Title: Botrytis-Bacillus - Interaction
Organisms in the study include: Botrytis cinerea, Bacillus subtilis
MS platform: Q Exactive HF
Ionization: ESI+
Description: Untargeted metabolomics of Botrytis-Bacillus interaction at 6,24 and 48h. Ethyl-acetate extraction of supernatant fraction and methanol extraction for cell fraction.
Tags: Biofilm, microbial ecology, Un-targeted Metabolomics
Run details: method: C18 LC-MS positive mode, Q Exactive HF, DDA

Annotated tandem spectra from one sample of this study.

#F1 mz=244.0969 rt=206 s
1. 69.0340: 17 [C4H5O+]
2. 91.0547: 8 [C7H7+]
3. 103.0545: 15 [C8H7+]
4. 131.0492: 27 [C9H7O+]
5. 146.0599: 13 [C9H8NO+ loss of C5H6O2]
6. 170.0963: 9 [C12H12N+ loss of C2H2O3]
7. 188.1073: 7 [C12H14NO+ loss of C2O2]
8. 198.0917: 20 [C13H12NO+ loss of CH2O2]
9. 216.1019: 100 [C13H14NO2+ loss of CO]
10. 244.0969: 33 [C14H14NO3+ (precursor)]
Annotation: Ion formula C14H14NO3+; adduct and structure open. (p = 1.00)

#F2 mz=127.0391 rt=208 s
1. 53.0392: 12 [C4H5+ loss of C2H2O3]
2. 71.0497: 4
3. 81.0340: 44 [C5H5O+ loss of CH2O2]
4. 99.0445: 3
5. 109.0287: 100 [C6H5O2+ loss of H2O]
6. 127.0392: 36 [C6H7O3+ (precursor)]
Annotation: Ion formula C6H7O3+; adduct and structure open. (p = 1.00)

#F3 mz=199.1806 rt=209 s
1. 72.0450: 7 [C3H6NO+]
2. 74.0970: 100 [C4H12N+]
3. 83.0861: 3
4. 100.0760: 29 [C5H10NO+ loss of C6H13N]
5. 199.1805: 24 [C11H23N2O+ (precursor)]
Annotation: Ion C11H23N2O+, likely [M+H]+ of C11H22N2O; structure open. Likely class: Organic carbonic acids and derivatives. (p = 0.96).
Candidates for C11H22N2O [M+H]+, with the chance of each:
- 3-cyclohexyl-1,1-diethylurea, CCN(CC)C(=O)NC1CCCCC1: 20%
- something else: 80%

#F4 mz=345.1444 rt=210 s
1. 172.1124: 10 [C12H14N+]
2. 200.1066: 12 [C13H14NO+]
3. 228.1019: 100 [C14H14NO2+]
4. 299.1399: 4 [C17H19N2O3+ loss of CH2O2]
5. 303.3369: 3
6. 345.1445: 8 [C18H21N2O5+ (precursor)]
Annotation: Ion C18H21N2O5+, likely [M+H]+ of C18H20N2O5; structure open. (p = 0.89)

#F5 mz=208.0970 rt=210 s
1. 66.9592: 5
2. 69.0339: 17 [C4H5O+]
3. 106.0654: 8 [C7H8N+]
4. 108.0448: 10 [C6H6NO+]
5. 134.0964: 83 [C9H12N+ loss of C2H2O3]
6. 144.0809: 11 [C10H10N+ loss of CH2O2 + H2O]
7. 162.0914: 100 [C10H12NO+ loss of CH2O2]
8. 180.1019: 16 [C10H14NO2+ loss of CO]
9. 190.0863: 9 [C11H12NO2+ loss of H2O]
10. 208.0968: 15 [C11H14NO3+ (precursor)]
Annotation: Ion formula C11H14NO3+; adduct and structure open. (p = 0.99).
Candidates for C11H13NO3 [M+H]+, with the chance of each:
- CC(C)C1C(=O)OCc2ccc(C=O)n21: 13%
- something else: 87%

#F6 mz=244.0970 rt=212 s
1. 69.0341: 14 [C4H5O+]
2. 91.0547: 13 [C7H7+]
3. 103.0544: 13 [C8H7+]
4. 131.0493: 29 [C9H7O+]
5. 146.0600: 14 [C9H8NO+ loss of C5H6O2]
6. 170.0966: 31 [C12H12N+ loss of C2H2O3]
7. 188.1071: 10 [C12H14NO+ loss of C2O2]
8. 198.0910: 21 [C13H12NO+ loss of CH2O2]
9. 216.1019: 100 [C13H14NO2+ loss of CO]
10. 244.0970: 45 [C14H14NO3+ (precursor)]
Annotation: Ion formula C14H14NO3+; adduct and structure open. (p = 1.00)

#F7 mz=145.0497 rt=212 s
1. 71.0497: 40 [C4H7O+ loss of C2H2O3]
2. 81.0340: 10 [C5H5O+ loss of CH2O2 + H2O]
3. 99.0445: 100 [C5H7O2+ loss of CH2O2]
4. 100.1125: 17
5. 115.0545: 12
6. 117.0699: 25
7. 121.9662: 28
8. 122.0194: 12
9. 127.0390: 18 [C6H7O3+ loss of H2O]
10. 145.0493: 15 [C6H9O4+ (precursor)]
Annotation: Ion formula C6H9O4+; adduct and structure open. May be an in-source fragment. (p = 1.00)

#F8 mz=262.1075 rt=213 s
1. 69.0342: 11 [C4H5O+]
2. 103.0548: 10 [C8H7+]
3. 120.0810: 51 [C8H10N+]
4. 146.0604: 8 [C9H8NO+]
5. 170.0959: 12 [C12H12N+ loss of C2H4O4]
6. 198.0908: 10 [C13H12NO+ loss of CH2O2 + H2O]
7. 216.1016: 100 [C13H14NO2+ loss of CH2O2]
8. 244.0985: 12
9. 244.1332: 35
10. 262.1075: 21 [C14H16NO4+ (precursor)]
Annotation: Ion formula C14H16NO4+; adduct and structure open. (p = 1.00).
Candidates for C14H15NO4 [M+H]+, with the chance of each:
- CC1CC(=O)N(C(Cc2ccccc2)C(=O)O)C1=O: 23%
- something else: 77%

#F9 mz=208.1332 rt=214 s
1. 82.0657: 24 [C5H8N+]
2. 95.0496: 11 [C6H7O+]
3. 106.0653: 8 [C7H8N+]
4. 127.0754: 9 [C7H11O2+ loss of C5H7N]
5. 134.0965: 21 [C9H12N+ loss of C3H6O2]
6. 148.1120: 100 [C10H14N+ loss of C2H4O2]
7. 152.0706: 21 [C8H10NO2+ loss of C4H8]
8. 162.0913: 21 [C10H12NO+ loss of C2H6O]
9. 176.1068: 42 [C11H14NO+ loss of CH4O]
10. 208.1328: 26 [C12H18NO2+ (precursor)]
Annotation: Ion formula C12H18NO2+; adduct and structure open. (p = 0.99)

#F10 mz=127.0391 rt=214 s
1. 53.0393: 8 [C4H5+ loss of C2H2O3]
2. 55.0185: 3
3. 71.0497: 4
4. 81.0340: 49 [C5H5O+ loss of CH2O2]
5. 109.0287: 100 [C6H5O2+ loss of H2O]
6. 127.0391: 36 [C6H7O3+ (precursor)]
Annotation: Ion formula C6H7O3+; adduct and structure open. (p = 1.00)

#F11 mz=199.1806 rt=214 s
1. 72.0449: 6 [C3H6NO+]
2. 74.0970: 100 [C4H12N+]
3. 83.0858: 7 [C6H11+]
4. 100.0760: 29 [C5H10NO+ loss of C6H13N]
5. 199.1803: 21 [C11H23N2O+ (precursor)]
Annotation: Ion C11H23N2O+, likely [M+H]+ of C11H22N2O; structure open. Likely class: Organic carbonic acids and derivatives. (p = 0.96).
Candidates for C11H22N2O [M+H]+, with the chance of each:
- 3-cyclohexyl-1,1-diethylurea, CCN(CC)C(=O)NC1CCCCC1: 20%
- something else: 80%

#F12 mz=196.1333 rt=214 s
1. 55.9351: 6
2. 71.0861: 15 [C5H11+]
3. 80.0498: 8 [C5H6N+]
4. 108.0448: 100 [C6H6NO+ loss of C5H12O]
5. 112.0760: 7 [C6H10NO+ loss of C5H8O]
6. 126.0552: 78 [C6H8NO2+ loss of C5H10]
7. 138.1282: 5 [C9H16N+ loss of C2H2O2]
8. 160.1116: 7 [C11H14N+ loss of 2 H2O]
9. 178.1231: 10 [C11H16NO+ loss of H2O]
10. 196.1332: 94 [C11H18NO2+ (precursor)]
Annotation: Ion formula C11H18NO2+; adduct and structure open. (p = 1.00)

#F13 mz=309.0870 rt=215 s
1. 206.0840: 6
2. 263.0815: 100 [C16H11N2O2+ loss of CH2O2]
3. 281.0921: 35 [C16H13N2O3+ loss of CO]
4. 309.0872: 45 [C17H13N2O4+ (precursor)]
Annotation: Ion formula C17H13N2O4+; adduct and structure open. (p = 1.00)

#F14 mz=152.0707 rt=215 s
1. 94.0652: 4
2. 108.0812: 4
3. 109.0521: 9
4. 110.0599: 7 [C6H8NO+ loss of C2H2O]
5. 120.0446: 31 [C7H6NO+ loss of CH4O]
6. 124.0758: 100 [C7H10NO+ loss of CO]
7. 138.0552: 25 [C7H8NO2+ loss of CH2]
8. 152.0706: 33 [C8H10NO2+ (precursor)]
Annotation: Ion formula C8H10NO2+; adduct and structure open. (p = 1.00)

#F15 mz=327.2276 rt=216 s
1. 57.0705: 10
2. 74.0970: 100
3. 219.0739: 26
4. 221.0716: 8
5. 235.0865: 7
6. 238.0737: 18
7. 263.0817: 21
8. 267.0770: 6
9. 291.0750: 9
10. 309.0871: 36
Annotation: Not annotated.

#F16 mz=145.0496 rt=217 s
1. 53.0392: 6 [C4H5+ loss of C2H4O4]
2. 62.9297: 7
3. 71.0497: 41 [C4H7O+ loss of C2H2O3]
4. 81.0339: 13 [C5H5O+ loss of CH2O2 + H2O]
5. 99.0444: 100 [C5H7O2+ loss of CH2O2]
6. 100.1122: 18
7. 121.9662: 27
8. 122.0192: 14
9. 127.0388: 15 [C6H7O3+ loss of H2O]
10. 145.0491: 8 [C6H9O4+ (precursor)]
Annotation: Ion formula C6H9O4+; adduct and structure open. May be an in-source fragment. (p = 1.00)

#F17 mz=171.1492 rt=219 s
1. 55.0550: 10 [C4H7+]
2. 72.0450: 94 [C3H6NO+ loss of C6H13N]
3. 83.0860: 25 [C6H11+ loss of C3H8N2O]
4. 89.0714: 100 [C3H9N2O+ loss of C6H10]
5. 100.1125: 13 [C6H14N+ loss of C3H5NO]
6. 171.1491: 78 [C9H19N2O+ (precursor)]
Annotation: Ion C9H19N2O+, likely [M+H]+ of C9H18N2O; structure open. (p = 0.90).
Candidates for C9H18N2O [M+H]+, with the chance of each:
- 3-Cyclohexyl-1,1-dimethylurea, CN(C)C(=O)NC1CCCCC1: 28%
- something else: 72%

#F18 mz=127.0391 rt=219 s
1. 53.0392: 12 [C4H5+ loss of C2H2O3]
2. 55.0185: 3
3. 71.0497: 5 [C4H7O+ loss of C2O2]
4. 81.0340: 48 [C5H5O+ loss of CH2O2]
5. 109.0287: 100 [C6H5O2+ loss of H2O]
6. 127.0391: 40 [C6H7O3+ (precursor)]
Annotation: Ion formula C6H7O3+; adduct and structure open. May be an in-source fragment. (p = 1.00)

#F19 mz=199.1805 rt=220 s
1. 72.0447: 6 [C3H6NO+]
2. 74.0970: 100 [C4H12N+]
3. 83.0858: 6 [C6H11+]
4. 100.0759: 30 [C5H10NO+ loss of C6H13N]
5. 199.1805: 24 [C11H23N2O+ (precursor)]
Annotation: Ion C11H23N2O+, likely [M+H]+ of C11H22N2O; structure open. Likely class: Organic carbonic acids and derivatives. (p = 0.96).
Candidates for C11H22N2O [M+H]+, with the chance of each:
- 3-cyclohexyl-1,1-diethylurea, CCN(CC)C(=O)NC1CCCCC1: 20%
- something else: 80%

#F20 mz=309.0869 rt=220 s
1. 204.0810: 5 [C15H10N+]
2. 206.0837: 5
3. 220.1003: 8 [C15H12N2+•]
4. 221.1073: 20 [C15H13N2+ loss of C2O4]
5. 235.0873: 4 [C15H11N2O+ loss of C2H2O3]
6. 249.1017: 9
7. 263.0812: 79 [C16H11N2O2+ loss of CH2O2]
8. 281.0921: 37 [C16H13N2O3+ loss of CO]
9. 281.1278: 12
10. 309.0869: 100 [C17H13N2O4+ (precursor)]
Annotation: Ion formula C17H13N2O4+; adduct and structure open. (p = 1.00)

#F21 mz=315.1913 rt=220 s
1. 69.0704: 6 [C5H9+]
2. 86.0969: 100 [C5H12N+]
3. 132.1020: 31 [C6H14NO2+]
4. 156.1021: 20 [C8H14NO2+]
Annotation: Ion C15H27N2O5+, likely [M+H]+ of C15H26N2O5; structure open. Likely class: Carboxylic acids and derivatives. (p = 0.98)

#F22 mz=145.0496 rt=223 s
1. 57.0341: 8 [C3H5O+ loss of C3H4O3]
2. 62.9298: 11
3. 71.0497: 43 [C4H7O+ loss of C2H2O3]
4. 81.0339: 11 [C5H5O+ loss of CH2O2 + H2O]
5. 99.0444: 100 [C5H7O2+ loss of CH2O2]
6. 100.1125: 17
7. 121.9664: 24
8. 122.0193: 12
9. 127.0395: 19 [C6H7O3+ loss of H2O]
10. 145.0508: 7 [C6H9O4+ (precursor)]
Annotation: Ion formula C6H9O4+; adduct and structure open. May be an in-source fragment. (p = 1.00)

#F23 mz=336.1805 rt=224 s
1. 97.1017: 5 [C7H13+]
2. 103.0548: 3
3. 120.0810: 100 [C8H10N+]
4. 125.0961: 6 [C8H13O+]
5. 166.0863: 14 [C9H12NO2+]
6. 223.2642: 7
7. 272.1637: 21
8. 290.1718: 4
Annotation: Ion C18H26NO5+, likely [M+H]+ of C18H25NO5; structure open. Likely class: Carboxylic acids and derivatives. (p = 0.99).
Candidates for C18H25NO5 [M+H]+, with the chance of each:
- 9-[[(1S)-1-carboxy-2-phenylethyl]amino]-9-oxononanoic acid, O=C(O)CCCCCCCC(=O)NC(Cc1ccccc1)C(=O)O (in silico): 21%
- something else: 79%

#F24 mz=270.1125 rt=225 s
1. 165.0698: 14 [C13H9+]
2. 180.0806: 5 [C13H10N+ loss of C3H6O3]
3. 182.0964: 100 [C13H12N+ loss of C3H4O3]
4. 210.0913: 37 [C14H12NO+ loss of C2H4O2]
5. 242.1173: 38 [C15H16NO2+ loss of CO]
6. 270.1115: 7 [C16H16NO3+ (precursor)]
Annotation: Ion C16H16NO3+, likely [M+H]+ of C16H15NO3; structure open. (p = 0.98)

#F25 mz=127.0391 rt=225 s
1. 53.0393: 11 [C4H5+ loss of C2H2O3]
2. 71.0498: 4 [C4H7O+ loss of C2O2]
3. 81.0340: 50 [C5H5O+ loss of CH2O2]
4. 109.0287: 100 [C6H5O2+ loss of H2O]
5. 127.0391: 41 [C6H7O3+ (precursor)]
Annotation: Ion formula C6H7O3+; adduct and structure open. (p = 1.00)

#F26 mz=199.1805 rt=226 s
1. 55.0548: 3
2. 72.0448: 4 [C3H6NO+]
3. 74.0970: 100 [C4H12N+]
4. 83.0859: 7 [C6H11+]
5. 100.0761: 29 [C5H10NO+ loss of C6H13N]
6. 199.1806: 27 [C11H23N2O+ (precursor)]
Annotation: Ion C11H23N2O+, likely [M+H]+ of C11H22N2O; structure open. Likely class: Organic carbonic acids and derivatives. (p = 0.96).
Candidates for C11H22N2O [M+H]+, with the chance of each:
- 3-cyclohexyl-1,1-diethylurea, CCN(CC)C(=O)NC1CCCCC1: 20%
- something else: 80%

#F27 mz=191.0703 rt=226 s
1. 115.0545: 6 [C9H7+ loss of C2H4O3]
2. 116.9662: 5
3. 117.0701: 100 [C9H9+ loss of C2H2O3]
4. 139.9816: 6
5. 145.0648: 18 [C10H9O+ loss of CH2O2]
6. 167.9771: 10
7. 191.0703: 51 [C11H11O3+ (precursor)]
Annotation: Ion formula C11H11O3+; adduct and structure open. (p = 1.00)

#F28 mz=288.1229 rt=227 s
1. 165.0698: 16 [C13H9+]
2. 180.0806: 10 [C13H10N+]
3. 182.0963: 100 [C13H12N+]
4. 210.0912: 33 [C14H12NO+ loss of C2H6O3]
5. 242.1176: 30 [C15H16NO2+ loss of CH2O2]
6. 288.1220: 8 [C16H18NO4+ (precursor)]
Annotation: Ion formula C16H18NO4+; adduct and structure open. (p = 1.00)

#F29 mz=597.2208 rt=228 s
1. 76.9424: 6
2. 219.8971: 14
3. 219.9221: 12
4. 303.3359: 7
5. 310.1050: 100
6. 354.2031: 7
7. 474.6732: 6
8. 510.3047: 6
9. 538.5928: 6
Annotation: No confident match or formula.

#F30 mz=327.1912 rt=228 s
1. 69.0705: 12 [C5H9+]
2. 72.0813: 4 [C4H10N+]
3. 86.0969: 4 [C5H12N+]
4. 114.0552: 83 [C5H8NO2+]
5. 126.0550: 3
6. 168.1019: 13 [C9H14NO2+]
7. 182.1175: 100 [C10H16NO2+]
8. 210.1119: 13 [C11H16NO3+]
9. 218.7543: 4
10. 281.1843: 5
Annotation: Ion C16H27N2O5+, likely [M+H]+ of C16H26N2O5; structure open. (p = 0.95)

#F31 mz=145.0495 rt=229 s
1. 53.0393: 8 [C4H5+ loss of C2H4O4]
2. 71.0498: 38 [C4H7O+ loss of C2H2O3]
3. 81.0340: 12 [C5H5O+ loss of CH2O2 + H2O]
4. 99.0444: 100 [C5H7O2+ loss of CH2O2]
5. 100.1122: 18
6. 117.0701: 17
7. 121.9661: 40
8. 122.0193: 12
9. 127.0389: 18 [C6H7O3+ loss of H2O]
10. 145.0491: 18 [C6H9O4+ (precursor)]
Annotation: Ion formula C6H9O4+; adduct and structure open. May be an in-source fragment. (p = 1.00)

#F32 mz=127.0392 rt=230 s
1. 53.0393: 9 [C4H5+ loss of C2H2O3]
2. 71.0498: 4
3. 81.0340: 46 [C5H5O+ loss of CH2O2]
4. 109.0287: 100 [C6H5O2+ loss of H2O]
5. 127.0390: 39 [C6H7O3+ (precursor)]
Annotation: Ion formula C6H7O3+; adduct and structure open. (p = 1.00)

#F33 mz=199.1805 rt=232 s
1. 72.0449: 7 [C3H6NO+]
2. 74.0970: 100 [C4H12N+]
3. 83.0859: 7 [C6H11+]
4. 100.0761: 29 [C5H10NO+ loss of C6H13N]
5. 199.1805: 25 [C11H23N2O+ (precursor)]
Annotation: Ion C11H23N2O+, likely [M+H]+ of C11H22N2O; structure open. Likely class: Organic carbonic acids and derivatives. (p = 0.96).
Candidates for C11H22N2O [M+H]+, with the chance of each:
- 3-cyclohexyl-1,1-diethylurea, CCN(CC)C(=O)NC1CCCCC1: 20%
- something else: 80%

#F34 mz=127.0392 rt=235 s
1. 53.0393: 12 [C4H5+ loss of C2H2O3]
2. 55.0185: 3
3. 71.0498: 6 [C4H7O+ loss of C2O2]
4. 81.0340: 53 [C5H5O+ loss of CH2O2]
5. 109.0287: 100 [C6H5O2+ loss of H2O]
6. 127.0390: 41 [C6H7O3+ (precursor)]
Annotation: Ion formula C6H7O3+; adduct and structure open. (p = 1.00)

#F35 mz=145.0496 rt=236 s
1. 57.0342: 6 [C3H5O+ loss of C3H4O3]
2. 62.9295: 8
3. 71.0498: 39 [C4H7O+ loss of C2H2O3]
4. 81.0340: 11 [C5H5O+ loss of CH2O2 + H2O]
5. 99.0445: 100 [C5H7O2+ loss of CH2O2]
6. 100.1123: 18
7. 121.9662: 52
8. 122.0191: 11
9. 127.0386: 14 [C6H7O3+ loss of H2O]
10. 145.0501: 8 [C6H9O4+ (precursor)]
Annotation: Ion formula C6H9O4+; adduct and structure open. May be an in-source fragment. (p = 1.00)

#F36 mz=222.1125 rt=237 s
1. 82.0656: 5 [C5H8N+]
2. 83.0497: 14 [C5H7O+]
3. 94.0655: 6 [C6H8N+]
4. 108.0445: 6 [C6H6NO+]
5. 110.0602: 6 [C6H8NO+]
6. 138.0549: 11 [C7H8NO2+ loss of C5H8O]
7. 148.1120: 100 [C10H14N+ loss of C2H2O3]
8. 176.1070: 34 [C11H14NO+ loss of CH2O2]
9. 194.1172: 11 [C11H16NO2+ loss of CO]
10. 222.1122: 5 [C12H16NO3+ (precursor)]
Annotation: Ion C12H16NO3+, likely [M+H]+ of C12H15NO3; structure open. (p = 0.93).
Candidates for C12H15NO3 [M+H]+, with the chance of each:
- CCC(C)C1C(=O)OCc2ccc(C=O)n21: 21%
- CC(C)CC1C(=O)OCc2ccc(C=O)n21: 12%
- Cc1ccc(C=O)n1C1C(=O)OC(C)C1C (in silico): 3%
- something else: 64%

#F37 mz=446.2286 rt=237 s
1. 69.0700: 6 [C5H9+]
2. 70.0657: 33 [C4H8N+]
3. 86.0969: 100 [C5H12N+]
4. 91.9835: 5
5. 116.0707: 92 [C5H10NO2+]
6. 217.8950: 45
7. 241.9027: 6
8. 269.2767: 5
9. 303.3298: 13
Annotation: Ion C23H32N3O6+, likely [M+H]+ of C23H31N3O6; structure open. Likely class: Carboxylic acids and derivatives. (p = 0.91)

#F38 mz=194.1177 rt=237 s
1. 69.0705: 9 [C5H9+]
2. 82.0656: 8 [C5H8N+]
3. 94.0655: 7 [C6H8N+]
4. 124.0757: 5 [C7H10NO+ loss of C4H6O]
5. 135.0443: 8 [C8H7O2+ loss of C3H9N]
6. 138.0548: 45 [C7H8NO2+ loss of C4H8]
7. 148.1120: 100 [C10H14N+ loss of CH2O2]
8. 149.0601: 11 [C9H9O2+ loss of C2H7N]
9. 176.1070: 22 [C11H14NO+ loss of H2O]
10. 194.1175: 83 [C11H16NO2+ (precursor)]
Annotation: Ion C11H16NO2+, likely [M+H]+ of C11H15NO2; structure open. (p = 0.75)
